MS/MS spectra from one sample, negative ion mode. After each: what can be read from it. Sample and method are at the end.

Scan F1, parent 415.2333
++++ > 60 %: [59.014 [C2H3O2-]]
+++ 25–60 %: [87.009 [C3H3O3-]]
++ 5–25 %: [75.887,171.203,256.898]
What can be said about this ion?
Composition C21H35O8-; not identified further. Confidence 0.91. Observed at 1650 s. Collision energy 30.

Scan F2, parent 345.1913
++++ > 60 %: [59.014 [C2H3O2-]]
+++ 25–60 %: [87.009 [C3H3O3-]]
++ 5–25 %: [338.379]
Which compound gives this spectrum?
Composition C17H29O7-; not identified further. Confidence 0.92. Observed at 1650 s. Collision energy 30.

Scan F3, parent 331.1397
++++ > 60 %: [59.014 [C2H3O2-]]
++ 5–25 %: [87.009 [C3H3O3-],113.061 [C6H9O2-],143.071 [C7H11O3- (loss of C8H12O5)],271.119 [C13H19O6- (loss of C2H4O2)]]
+ ≤ 5 %: [57.035 [C3H5O-]]
Annotation?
Composition C15H23O8-; not identified further. Confidence 1.00. Observed at 1651 s. Collision energy 30.

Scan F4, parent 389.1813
++++ > 60 %: [59.014 [C2H3O2-]]
++ 5–25 %: [80.884,87.009 [C3H3O3-],207.829,208.905]
Identity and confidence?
Composition C18H29O9-; not identified further. Confidence 0.92. Observed at 1651 s. Collision energy 30.

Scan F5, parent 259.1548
++++ > 60 %: [59.014 [C2H3O2-],87.009 [C3H3O3- (loss of C10H20O2)]]
+++ 25–60 %: [99.045 [C5H7O2- (loss of C8H16O3)],103.853,140.048 [C7H8O3-•],259.155 [C13H23O5- (precursor)]]
Identity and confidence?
Composition C13H23O5-; not identified further. Confidence 0.96. Observed at 1651 s. Collision energy 30.

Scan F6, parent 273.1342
++++ > 60 %: [59.014 [C2H3O2-],213.077 [C10H13O5- (loss of C3H8O)],273.135 [C13H21O6- (precursor)]]
+++ 25–60 %: [87.009 [C3H3O3- (loss of C10H18O3)]]
++ 5–25 %: [57.035 [C3H5O-],97.066 [C6H9O- (loss of C7H12O5)],99.045 [C5H7O2- (loss of C8H14O4)],113.061 [C6H9O2- (loss of C7H12O4)],143.071 [C7H11O3- (loss of C6H10O3)],169.087 [C9H13O3- (loss of C4H8O3)]]
Annotation?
Composition C13H21O6-; not identified further. Confidence 1.00. Observed at 1652 s. Collision energy 30.

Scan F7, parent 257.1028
++++ > 60 %: [57.035 [C3H5O-],137.061 [C8H9O2- (loss of C4H8O4)],257.105 [C12H17O6- (precursor)]]
+++ 25–60 %: [97.066 [C6H9O- (loss of C6H8O5)],182.157]
Which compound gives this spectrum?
Composition C12H17O6-; not identified further. Confidence 0.98. Observed at 1652 s. Collision energy 30.
Structure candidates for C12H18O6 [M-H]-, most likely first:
- CC1(C)OCC(C2OC(=O)C3(O)C(C)(C)C23O)O1 9%
- 2,3-bis(oxiran-2-ylmethyl)hexanedioic acid, O=C(O)CCC(CC1CO1)C(CC1CO1)C(=O)O 8%
- not listed 83%

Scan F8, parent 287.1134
++++ > 60 %: [59.014 [C2H3O2-]]
+++ 25–60 %: [287.115 [C13H19O7- (precursor)]]
++ 5–25 %: [87.009 [C3H3O3-],163.995]
Best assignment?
Composition C13H19O7-; not identified further. Confidence 0.96. Observed at 1652 s. Collision energy 30.

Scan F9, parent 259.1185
++++ > 60 %: [87.009 [C3H3O3- (loss of C9H16O3)],259.119 [C12H19O6- (precursor)]]
+++ 25–60 %: [59.014 [C2H3O2-]]
++ 5–25 %: [203.022,239.272]
Best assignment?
Composition C12H19O6-; not identified further. Confidence 0.91. Observed at 1653 s. Collision energy 30.
Structure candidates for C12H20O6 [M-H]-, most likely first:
- 8-[(2S,4S)-2,4-dihydroxy-3-oxooxolan-2-yl]octanoic acid, O=C(O)CCCCCCCC1(O)OCC(O)C1=O 18%
- not listed 82%

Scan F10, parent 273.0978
++++ > 60 %: [59.014 [C2H3O2-],87.009 [C3H3O3- (loss of C9H14O4)],213.078 [C10H13O5- (loss of C2H4O2)],273.098 [C12H17O7- (precursor)]]
+++ 25–60 %: [87.064,125.136,182.888]
What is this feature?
Composition C12H17O7-; not identified further. Confidence 0.99. Observed at 1653 s. Collision energy 30.

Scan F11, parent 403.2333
++++ > 60 %: [59.014 [C2H3O2-]]
+++ 25–60 %: [57.034 [C3H5O-],61.988,99.045 [C5H7O2-],119.129,272.255]
Best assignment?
Composition C20H35O8-; not identified further. Confidence 0.99. Observed at 1654 s. Collision energy 30.

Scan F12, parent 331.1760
++++ > 60 %: [59.014 [C2H3O2-]]
++ 5–25 %: [81.051,87.009 [C3H3O3-],271.119 [C13H19O6- (loss of C3H8O)]]
Identity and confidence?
Composition C16H27O7-; not identified further. Confidence 0.98. Observed at 1654 s. Collision energy 30.

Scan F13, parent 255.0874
++++ > 60 %: [87.009 [C3H3O3- (loss of C9H12O3)],173.046 [C7H9O5- (loss of C5H6O)]]
Best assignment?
Composition C12H15O6-; not identified further. Confidence 0.97. Observed at 1655 s. Collision energy 30.

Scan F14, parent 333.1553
++++ > 60 %: [59.014 [C2H3O2-]]
+++ 25–60 %: [87.009 [C3H3O3-],113.061 [C6H9O2-],333.156 [C15H25O8- (precursor)]]
++ 5–25 %: [57.035 [C3H5O-],61.988,95.050 [C6H7O-],97.066 [C6H9O-],143.071 [C7H11O3- (loss of C8H14O5)],273.134 [C13H21O6- (loss of C2H4O2)]]
What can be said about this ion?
Composition C15H25O8-; not identified further. Confidence 0.93. Observed at 1656 s. Collision energy 30.

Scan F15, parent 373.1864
++++ > 60 %: [59.014 [C2H3O2-]]
+++ 25–60 %: [87.009 [C3H3O3-]]
++ 5–25 %: [57.035 [C3H5O-],95.050 [C6H7O-],97.066 [C6H9O-],113.061 [C6H9O2-],127.001,141.017,143.071 [C7H11O3-],313.167]
Which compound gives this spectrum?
Composition C18H29O8-; not identified further. Confidence 1.00. Observed at 1657 s. Collision energy 30.

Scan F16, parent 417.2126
++++ > 60 %: [59.014 [C2H3O2-]]
++ 5–25 %: [59.917,85.931,99.045 [C5H7O2-],113.061 [C6H9O2-],199.149 [C15H19-]]
What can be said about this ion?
Composition C20H33O9-; not identified further. Confidence 0.98. Observed at 1657 s. Collision energy 30.

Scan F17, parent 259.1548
++++ > 60 %: [87.009 [C3H3O3- (loss of C10H20O2)]]
+++ 25–60 %: [59.014 [C2H3O2-],259.153 [C13H23O5- (precursor)]]
++ 5–25 %: [73.030 [C3H5O2- (loss of C10H18O3)],164.025,192.248]
Best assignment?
Composition C13H23O5-; not identified further. Confidence 0.98. Observed at 1657 s. Collision energy 30.

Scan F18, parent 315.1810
++++ > 60 %: [59.014 [C2H3O2-]]
++ 5–25 %: [87.009 [C3H3O3-],123.104,315.182 [C16H27O6- (precursor)]]
Annotation?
Composition C16H27O6-; not identified further. Confidence 0.93. Observed at 1657 s. Collision energy 30.

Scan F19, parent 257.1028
++++ > 60 %: [87.009 [C3H3O3- (loss of C9H14O3)],257.103 [C12H17O6- (precursor)]]
+++ 25–60 %: [57.035 [C3H5O-],59.014 [C2H3O2- (loss of C10H14O4)],97.066 [C6H9O- (loss of C6H8O5)],137.061 [C8H9O2- (loss of C4H8O4)],139.076 [C8H11O2- (loss of C4H6O4)],153.092 [C9H13O2- (loss of C3H4O4)],155.071 [C8H11O3- (loss of C4H6O3)],197.082 [C10H13O4- (loss of C2H4O2)]]
Best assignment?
Composition C12H17O6-; not identified further. Confidence 0.99. Observed at 1658 s. Collision energy 30.

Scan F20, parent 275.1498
++++ > 60 %: [59.014 [C2H3O2-],89.025 [C3H5O3- (loss of C10H18O3)],275.151 [C13H23O6- (precursor)]]
+++ 25–60 %: [106.015,203.855]
Which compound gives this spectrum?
Composition C13H23O6-; not identified further. Confidence 0.94. Observed at 1658 s. Collision energy 30.

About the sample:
Source: Caenorhabditis elegans
MS platform: Thermo Orbitrap ID-X Tribrid
Study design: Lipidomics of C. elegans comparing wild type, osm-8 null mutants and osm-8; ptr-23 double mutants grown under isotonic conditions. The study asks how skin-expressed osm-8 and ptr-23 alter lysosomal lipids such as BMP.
Medium: NGM plates with OP50, 51 mM NaCl
Method: negative mode lipidomics, C18
Material: whole worms (day 1 adults)
Time: day 1 adult
Genotype: wild type
Study: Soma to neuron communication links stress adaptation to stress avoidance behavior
